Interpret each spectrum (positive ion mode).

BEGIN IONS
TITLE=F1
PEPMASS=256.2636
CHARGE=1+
55.055 21 C4H7+
57.070 93 C4H9+
64.064 11
64.068 8
67.055 6 C5H7+
69.070 21 C5H9+
71.050 11 C4H7O+
71.086 30 C5H11+
72.045 5
74.061 37 C3H8NO+
81.070 7 C6H9+
83.086 13 C6H11+
85.101 8 C6H13+
86.060 6 C4H8NO+
88.076 120 C4H10NO+
95.086 5 C7H11+
97.102 7 C7H13+
100.076 6 C5H10NO+
102.092 69 C5H12NO+
116.107 22 C6H14NO+
130.123 8 C7H16NO+
256.263 999 precursor
END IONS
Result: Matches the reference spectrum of Palmitamide. Formula C16H33NO, ion [M+H]+, structure C(CCCCCCCCCC)CCCCC(N)=O. Chain, branch and double-bond positions are not determined. tR 23 s. Collision energy 57.

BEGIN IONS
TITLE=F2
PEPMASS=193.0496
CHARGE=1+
53.039 21 C4H5+
59.050 9
65.039 12
69.034 105 C4H5O+
79.055 22 C6H7+
81.034 9
81.070 30
83.013 26 C4H3O2+
85.029 15 C4H5O2+
91.055 29 C7H7+
95.050 7
109.065 26 C7H9O+ (C3O3 lost)
137.060 85 C8H9O2+ (C2O2 lost)
165.055 348 C9H9O3+ (CO lost)
193.050 999 precursor
END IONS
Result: The ion is C10H9O4+. Confidence 1.00. tR 25 s. Collision energy 57.

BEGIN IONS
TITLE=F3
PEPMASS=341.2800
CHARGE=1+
55.055 240 C4H7+
57.070 28 C4H9+
67.055 36 C5H7+
69.070 85 C5H9+
79.055 22 C6H7+
81.070 47 C6H9+
83.086 185 C6H11+
93.070 25 C7H9+
95.086 45 C7H11+
97.065 22 C6H9O+
97.102 51 C7H13+
100.112 342 C6H14N+
107.086 25 C8H11+
121.102 24 C9H13+
198.185 714 C12H24NO+
216.196 999 C12H26NO2+
323.270 215 C19H35N2O2+ (H2O lost)
341.280 482 precursor
END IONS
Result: [M+H]+ of CUDA (internal standard) (C19H36N2O3); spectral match. O=C(O)CCCCCCCCCCCNC(=O)NC1CCCCC1 Chain, branch and double-bond positions are not determined. tR 26 s. Collision energy 57.

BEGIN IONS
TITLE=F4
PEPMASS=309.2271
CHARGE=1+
57.034 40 C3H5O+
59.050 999 C3H7O+
99.080 24
117.091 314 C6H13O2+
175.133 63 C9H19O3+
309.228 26 precursor
END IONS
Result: Likely formula C15H32O6 ([M+H]+, ion C15H33O6+). Likely class: Organooxygen compounds. Confidence 0.99. tR 27 s. Collision energy 57.
Possible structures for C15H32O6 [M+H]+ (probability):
0.28 PPG (5), CC(O)COC(C)COC(C)COC(C)COC(C)CO
0.08 CC(O)COCC(C)OC(C)COCC(C)OC(C)CO
0.04 CC(O)COC(C)COCC(C)OCC(C)OCC(C)O
0.03 OCCCOCCCOCCCOCCCOCCCO
0.57 other

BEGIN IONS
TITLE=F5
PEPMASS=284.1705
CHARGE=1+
55.935 21
57.070 29
59.050 52 C3H7O+
72.938 27
73.029 999 C3H5O2+
73.065 31
87.044 111 C4H7O2+
88.076 42
89.060 639 C4H9O2+
107.071 27
133.086 339 C6H13O3+
151.097 55 C6H15O4+
177.112 73 C8H17O4+
195.122 29
237.134 32
239.149 966 C10H23O6+ (CH3NO lost)
243.068 55
267.146 219
267.178 35
END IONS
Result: The ion is C11H26NO7+. Confidence 0.94. tR 28 s. Collision energy 57.

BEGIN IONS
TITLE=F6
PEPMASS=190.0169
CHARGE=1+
65.039 278 C5H5+
80.050 145 C5H6N+
92.050 168 C6H6N+ (H2O4S lost)
108.045 36
109.053 294 C6H7NO+•
110.060 999 C6H8NO+ (SO3 lost)
111.044 76 C6H7O2+ (HNO2S lost)
190.017 232 precursor
END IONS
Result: Likely formula C6H7NO4S ([M+H]+, ion C6H8NO4S+). Confidence 0.97. tR 28 s. Collision energy 57.
Possible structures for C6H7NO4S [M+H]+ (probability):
0.09 2-Aminophenyl sulfate, Nc1ccccc1OS(=O)(=O)O
0.06 4-aminophenyl hydrogen sulfate, Nc1ccc(OS(=O)(=O)O)cc1
0.85 other

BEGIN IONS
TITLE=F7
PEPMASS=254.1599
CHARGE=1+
55.055 21
59.050 28
67.055 20
69.070 22
81.071 21
87.044 644 C4H7O2+
89.060 338 C4H9O2+
107.071 25
133.086 37
151.097 999 C6H15O4+
175.097 304 C8H15O4+ (C2H9NO2 lost)
193.107 22
237.134 49 C10H21O6+ (NH3 lost)
END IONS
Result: The ion is C10H24NO6+. Confidence 0.99. tR 28 s. Collision energy 57.

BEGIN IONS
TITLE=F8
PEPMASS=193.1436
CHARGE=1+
55.018 22
57.034 43 C3H5O+
59.050 999 C3H7O+
67.055 47 C5H7+
69.034 35
79.055 66 C6H7+
81.034 29
81.070 37
83.050 51 C5H7O+
87.044 61 C4H7O2+
91.055 86 C7H7+
93.070 32
95.049 75 C6H7O+ (C3H14O3 lost)
96.045 76
105.070 50 C8H9+ (CH12O4 lost)
111.044 43
117.091 55 C6H13O2+ (C3H8O2 lost)
119.086 35
125.060 37
133.101 42
143.071 23
147.092 26
147.117 28
151.076 31
151.979 22
165.091 77
167.974 24
175.087 38
END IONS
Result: Likely formula C9H20O4 ([M+H]+, ion C9H21O4+). Confidence 0.95. tR 29 s. Collision energy 57.
Possible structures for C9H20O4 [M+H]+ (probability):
0.36 2-[2-(2-hydroxypropoxy)propoxy]propan-1-ol, CC(O)COC(C)COC(C)CO
0.04 2-[2-(1-hydroxypropan-2-yloxy)propoxy]propan-1-ol, CC(CO)OCC(C)OC(C)CO
0.60 other

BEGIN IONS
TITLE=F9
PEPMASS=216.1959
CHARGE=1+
53.039 196
55.055 773 C4H7+
57.071 305 C4H9+
67.055 200 C5H7+
69.070 512 C5H9+
79.055 175 C6H7+
81.070 366 C6H9+
83.086 641 C6H11+
90.034 239
93.070 196 C7H9+
95.050 458
95.086 222 C7H11+
97.065 203 C6H9O+
97.102 442 C7H13+
100.076 130 C5H10NO+
105.045 139
107.086 255 C8H11+
111.081 168 C7H11O+
121.101 202 C9H13+ (C3H13NO2 lost)
125.097 148
134.006 361
142.996 340
152.016 201
160.022 292
163.148 999 C12H19+ (2 H2O + NH3 lost)
181.159 768 C12H21O+ (H2O + NH3 lost)
198.185 720 C12H24NO+ (H2O lost)
216.196 280 precursor
END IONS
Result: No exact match. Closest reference: 12-Hydroxy lauric acid, O=C(O)CCCCCCCCCCCO ([M+H]+ 217.1798), shifted by -0.9840 (+HN -O). (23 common, 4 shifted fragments) So [M+H]+ of C12H25NO2. The link is tentative. Possibly an in-source product of F3. tR 29 s. Collision energy 57.

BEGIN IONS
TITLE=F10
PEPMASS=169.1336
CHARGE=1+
55.018 26
58.066 23
67.055 47 C5H7+
72.045 55 C3H6NO+ (C6H11N lost)
79.055 91 C6H7+ (C3H10N2O lost)
81.070 54 C6H9+ (C3H8N2O lost)
84.081 32
93.070 23
95.049 27
95.086 85 C7H11+ (C2H6N2O lost)
97.065 21
100.076 999 C5H10NO+ (C4H7N lost)
105.070 28
123.081 88 C8H11O+ (CH6N2 lost)
125.060 44
141.091 23
151.076 65
169.134 112 precursor
END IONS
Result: The ion is C9H17N2O+. Confidence 0.99. tR 29 s. Collision energy 57.

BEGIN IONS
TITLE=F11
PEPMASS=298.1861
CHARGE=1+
87.044 288 C4H7O2+
89.060 263 C4H9O2+
107.071 23
131.071 23
133.086 75 C6H13O3+
177.113 21
195.123 999 C8H19O5+
219.123 42 C10H19O5+ (C2H9NO2 lost)
281.161 21
END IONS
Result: Likely formula C12H24O7 ([M+NH4]+, ion C12H28NO7+). Confidence 0.98. tR 30 s. Collision energy 57.
Possible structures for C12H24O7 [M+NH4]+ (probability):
0.40 O=CCOCCOCCOCCOCCOCCO
0.04 COC(=O)CCOCCOCCOCCOCCO
0.03 CC(C)(OCCOCCOCCOCCO)C(=O)O (in silico)
0.53 other

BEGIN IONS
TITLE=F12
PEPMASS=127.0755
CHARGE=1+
53.039 22 C4H5+ (C3H6O2 lost)
55.018 7 C3H3O+ (C4H8O lost)
55.055 18 C4H7+ (C3H4O2 lost)
57.034 12 C3H5O+ (C4H6O lost)
65.039 14 C5H5+ (C2H6O2 lost)
66.047 16
67.055 12 C5H7+ (C2H4O2 lost)
69.034 15 C4H5O+ (C3H6O lost)
71.050 31 C4H7O+ (C3H4O lost)
79.055 107 C6H7+ (CH4O2 lost)
81.070 174 C6H9+ (CH2O2 lost)
83.050 33 C5H7O+ (C2H4O lost)
85.029 6
85.065 15 C5H9O+ (C2H2O lost)
95.049 11 C6H7O+ (CH4O lost)
97.065 6
99.081 16 C6H11O+ (CO lost)
109.065 71 C7H9O+ (H2O lost)
111.044 41 C6H7O2+ (CH4 lost)
111.053 5
112.052 17
125.060 36
127.076 999 precursor
END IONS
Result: The ion is C7H11O2+. Confidence 1.00. tR 30 s. Collision energy 57.

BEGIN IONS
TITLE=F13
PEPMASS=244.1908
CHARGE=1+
55.018 22
55.055 132 C4H7+
57.070 33
67.055 52 C5H7+
69.070 71 C5H9+
79.055 57 C6H7+
81.070 97 C6H9+
83.086 97 C6H11+
93.070 53 C7H9+
95.086 70 C7H11+
97.065 26
97.102 62 C7H13+
107.086 54 C8H11+
121.101 39
124.112 20
163.148 44 C12H19+ (CH7NO3 lost)
180.175 84 C12H22N+ (CH2O2 + H2O lost)
181.159 24
198.185 32
226.180 999 C13H24NO2+ (H2O lost)
END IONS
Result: Likely formula C13H25NO3 ([M+H]+, ion C13H26NO3+). Likely class: Fatty Acyls. Confidence 0.98. tR 30 s. Collision energy 57.
Possible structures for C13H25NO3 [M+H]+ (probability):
0.21 13-amino-13-oxotridecanoic acid, NC(=O)CCCCCCCCCCCC(=O)O (in silico)
0.79 other

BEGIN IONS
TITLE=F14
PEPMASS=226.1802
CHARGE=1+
55.018 51 C3H3O+
55.055 286 C4H7+
57.070 87 C4H9+
67.055 118 C5H7+
69.070 165 C5H9+
71.086 42 C5H11+
79.055 117 C6H7+
81.070 199 C6H9+
83.086 207 C6H11+
86.060 31
91.055 37
93.070 89 C7H9+
95.086 144 C7H11+
97.065 52 C6H9O+
97.102 109 C7H13+
100.076 37 C5H10NO+
107.086 104 C8H11+
111.081 46 C7H11O+
114.092 33 C6H12NO+
121.101 83 C9H13+
124.112 38 C8H14N+
163.148 137 C12H19+ (CH5NO2 lost)
173.133 40
180.175 280 C12H22N+ (CH2O2 lost)
181.159 73 C12H21O+ (CH3NO lost)
198.185 96
208.170 38
226.180 999 precursor
END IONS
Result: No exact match. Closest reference: FA 13:1;O2 ([M+H-H2O]+ 227.1642), shifted by -0.9840 (+HN -O). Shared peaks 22, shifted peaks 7. Ion formula C13H24NO2+. Most simply O replaced by NH (such as acid to amide), position undetermined. The scaffold is a hypothesis. Possibly an in-source product of F13. tR 30 s. Collision energy 57.

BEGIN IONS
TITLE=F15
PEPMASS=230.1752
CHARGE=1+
53.039 21
55.018 27
55.055 114 C4H7+
57.070 47 C4H9+
67.055 78 C5H7+
69.070 155 C5H9+
79.055 47 C6H7+
81.070 96 C6H9+
83.086 113 C6H11+
91.055 23
93.070 80 C7H9+
95.086 29
97.065 46 C6H9O+
100.076 23
107.086 55 C8H11+
111.081 35
121.101 27
149.133 102 C11H17+ (CH7NO3 lost)
159.117 20
166.159 97 C11H20N+ (CH2O2 + H2O lost)
167.143 45 C11H19O+ (CH5NO2 lost)
184.170 42 C11H22NO+ (CH2O2 lost)
212.165 999 C12H22NO2+ (H2O lost)
END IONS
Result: Likely formula C12H23NO3 ([M+H]+, ion C12H24NO3+). Likely class: Fatty Acyls. Confidence 0.95. tR 31 s. Collision energy 57.
Possible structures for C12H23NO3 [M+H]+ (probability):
0.21 12-amino-12-oxododecanoic acid, NC(=O)CCCCCCCCCCC(=O)O (in silico)
0.79 other

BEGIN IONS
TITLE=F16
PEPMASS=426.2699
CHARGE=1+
55.018 30
55.055 237 C4H7+
67.055 30
69.070 25
79.055 65 C6H7+
81.070 30
83.086 80 C6H11+
89.060 37
97.102 112 C7H13+
99.045 48 C5H7O2+
107.086 25
125.097 81 C8H13O+
197.118 24
215.128 999 C11H19O4+
259.153 60
303.180 73
347.206 36
391.233 290 C19H35O8+ (H2O + NH3 lost)
409.245 27
END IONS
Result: Likely formula C19H36O9 ([M+NH4]+, ion C19H40NO9+). Confidence 0.85. tR 31 s. Collision energy 57.
Possible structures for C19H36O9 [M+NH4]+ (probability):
0.16 O=C(O)CCCCCCCC(=O)OCCOCCOCCOCCOCCO (in silico)
0.84 other

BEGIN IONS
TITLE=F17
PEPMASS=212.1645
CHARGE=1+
55.018 60 C3H3O+
55.055 246 C4H7+
57.070 76 C4H9+
67.055 159 C5H7+
69.070 301 C5H9+
79.055 111 C6H7+
81.070 208 C6H9+
83.086 253 C6H11+
86.060 45 C4H8NO+
91.055 60 C7H7+
93.070 164 C7H9+
95.049 50 C6H7O+
95.086 73 C7H11+
97.065 85 C6H9O+
100.076 57 C5H10NO+
107.086 107 C8H11+
109.102 46 C8H13+
111.081 73 C7H11O+
114.092 54 C6H12NO+ (C6H10O lost)
121.101 57 C9H13+ (C3H9NO2 lost)
149.133 262 C11H17+ (CH5NO2 lost)
159.117 49 C12H15+ (2 H2O + NH3 lost)
166.123 82 C10H16NO+ (C2H6O lost)
166.159 364 C11H20N+ (CH2O2 lost)
167.143 140 C11H19O+ (CH3NO lost)
184.170 135 C11H22NO+ (CO lost)
194.154 46 C12H20NO+ (H2O lost)
212.165 999 precursor
END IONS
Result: The ion is C12H22NO2+. Confidence 1.00. Co-elutes with F15, which gives this ion as a fragment: possibly formed in the source. tR 31 s. Collision energy 57.

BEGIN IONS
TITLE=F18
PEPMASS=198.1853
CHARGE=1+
55.018 49 C3H3O+
55.055 145 C4H7+
57.070 73 C4H9+
67.055 127 C5H7+
69.070 403 C5H9+
71.086 35 C5H11+
72.081 37 C4H10N+
79.055 119 C6H7+
81.070 98 C6H9+
83.086 100 C6H11+
86.061 49 C4H8NO+
91.055 43 C7H7+
93.070 126 C7H9+
95.086 76 C7H11+
97.065 103 C6H9O+
100.076 66 C5H10NO+ (C7H14 lost)
107.086 112 C8H11+ (C4H13NO lost)
109.101 39 C8H13+ (C4H11NO lost)
111.081 50 C7H11O+ (C5H13N lost)
111.117 47 C8H15+ (C4H9NO lost)
114.092 45 C6H12NO+ (C6H12 lost)
135.117 253 C10H15+ (C2H9NO lost)
152.107 97
152.143 205 C10H18N+ (C2H6O lost)
153.127 133 C10H17O+ (C2H7N lost)
170.154 90 C10H20NO+ (C2H4 lost)
180.102 68
198.185 999 precursor
END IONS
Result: The ion is C12H24NO+. Confidence 1.00. tR 32 s. Collision energy 57.

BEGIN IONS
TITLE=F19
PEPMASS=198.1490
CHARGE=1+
55.018 92 C3H3O+
55.055 302 C4H7+
57.070 139 C4H9+
67.055 201 C5H7+
69.070 710 C5H9+
79.055 180 C6H7+
81.070 183 C6H9+
83.086 175 C6H11+
86.061 97 C4H8NO+
91.055 81 C7H7+
93.070 212 C7H9+
95.086 125 C7H11+
97.065 196 C6H9O+
100.076 118 C5H10NO+ (C6H10O lost)
107.086 208 C8H11+ (C3H9NO2 lost)
109.101 75 C8H13+ (C3H7NO2 lost)
111.081 79 C7H11O+ (C4H9NO lost)
111.117 101 C8H15+ (C3H5NO2 lost)
114.092 90 C6H12NO+ (C5H8O lost)
121.101 78 C9H13+ (C2H7NO2 lost)
135.117 456 C10H15+ (CH5NO2 lost)
152.107 159 C9H14NO+ (C2H6O lost)
152.143 341 C10H18N+ (CH2O2 lost)
153.127 261 C10H17O+ (CH3NO lost)
163.112 70 C11H15O+ (H2O + NH3 lost)
170.154 201 C10H20NO+ (CO lost)
180.102 145
198.150 999 precursor
END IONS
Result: The ion is C11H20NO2+. Confidence 1.00. tR 32 s. Collision energy 57.

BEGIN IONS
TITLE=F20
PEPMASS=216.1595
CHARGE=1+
53.039 35
55.018 26 C3H3O+
55.055 74 C4H7+
57.070 37 C4H9+
67.055 79 C5H7+
69.070 220 C5H9+
79.055 72 C6H7+
81.070 50 C6H9+
83.086 38 C6H11+
86.060 30
91.055 42
93.070 79 C7H9+
95.049 100 C6H7O+
95.086 36 C7H11+
97.065 70 C6H9O+
100.076 24 C5H10NO+
105.045 32
107.086 63 C8H11+
111.117 33 C8H15+
135.117 140 C10H15+ (CH7NO3 lost)
142.996 47
152.143 106 C10H18N+ (CH2O2 + H2O lost)
153.127 77 C10H17O+ (CH5NO2 lost)
160.022 37
170.154 64 C10H20NO+ (CH2O2 lost)
180.138 27 C11H18NO+ (2 H2O lost)
198.058 27
198.149 999 C11H20NO2+ (H2O lost)
END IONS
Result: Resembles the [M+H]+ spectrum of a known compound (CCCC(C)CC(CN)CC(=O)O, m/z 188.1645); the precursor differs by +CO. (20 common, 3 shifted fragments) That gives C11H21NO3 ([M+H]+). The link is tentative. tR 32 s. Collision energy 57.

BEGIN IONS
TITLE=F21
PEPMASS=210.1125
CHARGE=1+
53.039 20 C4H5+
55.055 50 C4H7+
70.066 27 C4H8N+
70.958 18
80.050 21 C5H6N+
82.066 17 C5H8N+
83.050 57 C5H7O+
91.055 24 C7H7+
94.066 18 C6H8N+
95.050 27 C6H7O+
96.045 25 C5H6NO+
98.060 21 C5H8NO+
110.060 19 C6H8NO+
117.057 19 C8H7N+•
122.060 17 C7H8NO+ (C4H8O2 lost)
126.055 17 C6H8NO2+ (C5H8O lost)
128.071 113 C6H10NO2+ (C5H6O lost)
136.076 17 C8H10NO+ (C3H6O2 lost)
146.096 36 C10H12N+ (CH2O2 + H2O lost)
150.054 18 C8H8NO2+ (C3H8O lost)
150.091 21
164.071 51 C9H10NO2+ (C2H6O lost)
164.106 39
174.091 21
182.117 17 C10H16NO2+ (CO lost)
192.066 33
192.102 86 C11H14NO2+ (H2O lost)
210.113 999 precursor
END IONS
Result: Ion formula probably C11H16NO3+. Confidence 0.88. tR 32 s. Collision energy 57.

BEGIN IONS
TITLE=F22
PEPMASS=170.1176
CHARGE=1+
55.018 118 C3H3O+
55.055 735 C4H7+
55.935 167
57.070 141 C4H9+
67.055 223 C5H7+
69.034 89 C4H5O+
69.070 118 C5H9+
79.055 405 C6H7+ (C3H9NO2 lost)
81.070 167 C6H9+ (C3H7NO2 lost)
83.086 509 C6H11+ (C3H5NO2 lost)
86.061 179 C4H8NO+ (C5H8O lost)
91.055 75 C7H7+ (C2H9NO2 lost)
93.070 135 C7H9+ (C2H7NO2 lost)
97.102 553 C7H13+ (C2H3NO2 lost)
100.112 99 C6H14N+ (C3H2O2 lost)
107.086 501 C8H11+ (CH5NO2 lost)
110.060 99 C6H8NO+ (C3H8O lost)
124.076 110 C7H10NO+ (C2H6O lost)
124.112 291 C8H14N+ (CH2O2 lost)
125.096 498 C8H13O+ (CH3NO lost)
128.951 124
135.081 223 C9H11O+ (H2O + NH3 lost)
142.123 222 C8H16NO+ (CO lost)
146.961 187
152.071 93
152.107 195 C9H14NO+ (H2O lost)
153.091 125 C9H13O2+ (NH3 lost)
170.118 999 precursor
END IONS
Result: The ion is C9H16NO2+. Confidence 1.00. tR 32 s. Collision energy 57.

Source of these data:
Instrument: Thermo Q Exactive HF hybrid Orbitrap
Run type: medium control
Medium: Brain Heart Infusion
Material: bacterial growth medium
Run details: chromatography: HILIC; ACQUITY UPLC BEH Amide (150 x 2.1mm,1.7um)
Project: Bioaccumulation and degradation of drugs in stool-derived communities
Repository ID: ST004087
